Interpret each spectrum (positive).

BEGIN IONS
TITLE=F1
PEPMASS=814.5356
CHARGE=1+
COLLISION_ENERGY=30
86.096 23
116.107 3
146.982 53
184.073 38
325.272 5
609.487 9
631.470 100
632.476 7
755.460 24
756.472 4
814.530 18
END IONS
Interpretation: C45H78NNaO8P+; most likely C45H78NO8P as [M+Na]+. No structure assigned. Likely class: Glycerophospholipids. Confidence 0.99. RT = 9.1 min

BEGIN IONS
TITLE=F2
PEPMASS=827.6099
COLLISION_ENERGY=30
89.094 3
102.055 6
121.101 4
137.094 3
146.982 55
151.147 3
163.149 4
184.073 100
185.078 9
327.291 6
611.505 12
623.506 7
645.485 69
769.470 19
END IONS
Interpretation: Unassigned. RT = 9.1 min

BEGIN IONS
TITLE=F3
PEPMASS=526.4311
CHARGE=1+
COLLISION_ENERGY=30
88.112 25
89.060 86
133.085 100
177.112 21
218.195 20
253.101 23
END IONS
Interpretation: Ion formula C27H60NO8+; adduct and structure open. Likely class: Organooxygen compounds. Confidence 0.99. RT = 9.1 min

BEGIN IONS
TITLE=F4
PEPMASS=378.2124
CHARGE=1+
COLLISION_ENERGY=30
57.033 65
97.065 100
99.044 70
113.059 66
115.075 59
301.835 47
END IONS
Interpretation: Ion formula C17H32NO8+; adduct and structure open. Confidence 0.98. RT = 9.1 min

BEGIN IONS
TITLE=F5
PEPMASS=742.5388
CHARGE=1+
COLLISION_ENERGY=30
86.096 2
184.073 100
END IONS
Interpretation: Ion formula C41H77NO8P+; adduct and structure open. Likely class: Glycerophospholipids. Confidence 1.00. RT = 9.1 min

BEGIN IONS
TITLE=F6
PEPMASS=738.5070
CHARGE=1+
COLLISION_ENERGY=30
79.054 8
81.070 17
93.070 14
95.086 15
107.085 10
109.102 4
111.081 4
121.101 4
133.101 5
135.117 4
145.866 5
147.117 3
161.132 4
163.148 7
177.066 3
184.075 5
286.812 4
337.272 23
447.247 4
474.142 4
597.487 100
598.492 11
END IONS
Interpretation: Ion formula C41H73NO8P+; adduct and structure open. Likely class: Glycerophospholipids. Confidence 1.00. RT = 9.1 min

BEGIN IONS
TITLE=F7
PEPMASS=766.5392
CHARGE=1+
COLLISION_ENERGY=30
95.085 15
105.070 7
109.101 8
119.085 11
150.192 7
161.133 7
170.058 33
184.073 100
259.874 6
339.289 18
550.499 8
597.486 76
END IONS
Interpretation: Ion formula C43H77NO8P+; adduct and structure open. Likely class: Glycerophospholipids. Confidence 1.00. RT = 9.1 min

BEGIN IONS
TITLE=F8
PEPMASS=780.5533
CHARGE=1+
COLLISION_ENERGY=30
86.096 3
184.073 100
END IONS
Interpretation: C44H79NO8P+; most likely C44H78NO8P as [M+H]+. No structure assigned. Likely class: Glycerophospholipids. Confidence 1.00. RT = 9.1 min

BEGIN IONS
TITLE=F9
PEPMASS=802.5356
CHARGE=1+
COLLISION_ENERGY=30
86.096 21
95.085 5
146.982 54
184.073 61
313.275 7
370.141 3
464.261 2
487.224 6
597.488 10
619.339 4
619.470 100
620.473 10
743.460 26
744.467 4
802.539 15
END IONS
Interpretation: C44H78NNaO8P+; most likely C44H78NO8P as [M+Na]+. No structure assigned. Likely class: Glycerophospholipids. Confidence 0.95. RT = 9.1 min

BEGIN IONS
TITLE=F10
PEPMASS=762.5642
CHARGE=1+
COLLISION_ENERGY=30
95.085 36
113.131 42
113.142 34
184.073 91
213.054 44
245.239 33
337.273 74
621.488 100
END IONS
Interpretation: Unknown. RT = 9.1 min

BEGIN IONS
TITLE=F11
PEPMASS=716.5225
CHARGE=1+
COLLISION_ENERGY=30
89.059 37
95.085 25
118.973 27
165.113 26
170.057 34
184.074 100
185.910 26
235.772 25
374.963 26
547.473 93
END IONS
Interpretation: Ion formula C39H75NO8P+; adduct and structure open. Likely class: Glycerophospholipids. Confidence 0.96. RT = 9.1 min

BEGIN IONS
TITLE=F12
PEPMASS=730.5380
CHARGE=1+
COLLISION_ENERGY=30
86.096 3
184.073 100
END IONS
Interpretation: Ion formula C40H77NO8P+; adduct and structure open. Likely class: Glycerophospholipids. Confidence 1.00. RT = 9.1 min

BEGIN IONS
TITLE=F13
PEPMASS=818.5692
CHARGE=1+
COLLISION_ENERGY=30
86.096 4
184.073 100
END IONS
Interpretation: C47H81NO8P+; most likely C47H80NO8P as [M+H]+. No structure assigned. Likely class: Glycerophospholipids. Confidence 0.94. RT = 9.1 min

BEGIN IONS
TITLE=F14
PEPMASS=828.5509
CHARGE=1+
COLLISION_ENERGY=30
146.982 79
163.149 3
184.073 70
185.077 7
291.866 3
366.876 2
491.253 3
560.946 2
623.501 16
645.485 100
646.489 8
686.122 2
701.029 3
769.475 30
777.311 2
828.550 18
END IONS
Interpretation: C46H80NNaO8P+; most likely C46H80NO8P as [M+Na]+. No structure assigned. Likely class: Glycerophospholipids. Confidence 0.95. RT = 9.1 min

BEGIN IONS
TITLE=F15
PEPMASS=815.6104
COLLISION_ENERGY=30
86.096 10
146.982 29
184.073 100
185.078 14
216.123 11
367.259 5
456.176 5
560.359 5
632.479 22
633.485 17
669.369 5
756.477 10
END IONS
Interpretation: No confident match or formula. RT = 9.2 min

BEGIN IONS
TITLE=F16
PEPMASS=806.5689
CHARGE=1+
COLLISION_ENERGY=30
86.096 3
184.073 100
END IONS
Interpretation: [M+H]+ of PC 38:6, C46H80NO8P. Confidence 0.96. RT = 9.2 min

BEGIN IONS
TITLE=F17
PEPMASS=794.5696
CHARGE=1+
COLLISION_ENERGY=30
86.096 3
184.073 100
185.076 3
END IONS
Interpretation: C45H81NO8P+; most likely C45H80NO8P as [M+H]+. No structure assigned. Likely class: Glycerophospholipids. Confidence 1.00. RT = 9.2 min

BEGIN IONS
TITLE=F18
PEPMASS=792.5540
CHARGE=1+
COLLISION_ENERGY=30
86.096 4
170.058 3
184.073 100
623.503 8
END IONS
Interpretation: Ion formula C45H79NO8P+; adduct and structure open. Confidence 0.99. RT = 9.2 min

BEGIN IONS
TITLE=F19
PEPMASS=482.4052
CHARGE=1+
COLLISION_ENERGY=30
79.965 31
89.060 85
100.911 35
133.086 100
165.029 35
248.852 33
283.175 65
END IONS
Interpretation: C25H56NO7+; most likely C25H52O7 as [M+NH4]+. No structure assigned. Likely class: Organooxygen compounds. Confidence 0.94. RT = 9.2 min.
Chance of each structure for C25H52O7 [M+NH4]+: CCCCCCCCCCCCCOCCOCCOCCOCCOCCOCCO (30%) | CCCCCCCCCCCC(C)OCCOCCOCCOCCOCCOCCO (in silico) (4%) | CC(C)CCCCCCCCCCOCCOCCOCCOCCOCCOCCO (3%) | something else (63%)

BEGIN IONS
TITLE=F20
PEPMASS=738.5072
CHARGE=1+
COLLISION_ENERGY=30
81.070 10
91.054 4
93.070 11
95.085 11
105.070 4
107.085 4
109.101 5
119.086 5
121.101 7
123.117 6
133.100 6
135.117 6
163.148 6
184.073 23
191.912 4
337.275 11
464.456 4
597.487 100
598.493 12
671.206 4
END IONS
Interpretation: Ion formula C41H73NO8P+; adduct and structure open. Likely class: Glycerophospholipids. Confidence 1.00. RT = 9.2 min

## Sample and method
Acquired on: Thermo Orbitrap ID-X Tribrid
Run type: pooled QC
Method: positive mode lipidomics, C18
Sample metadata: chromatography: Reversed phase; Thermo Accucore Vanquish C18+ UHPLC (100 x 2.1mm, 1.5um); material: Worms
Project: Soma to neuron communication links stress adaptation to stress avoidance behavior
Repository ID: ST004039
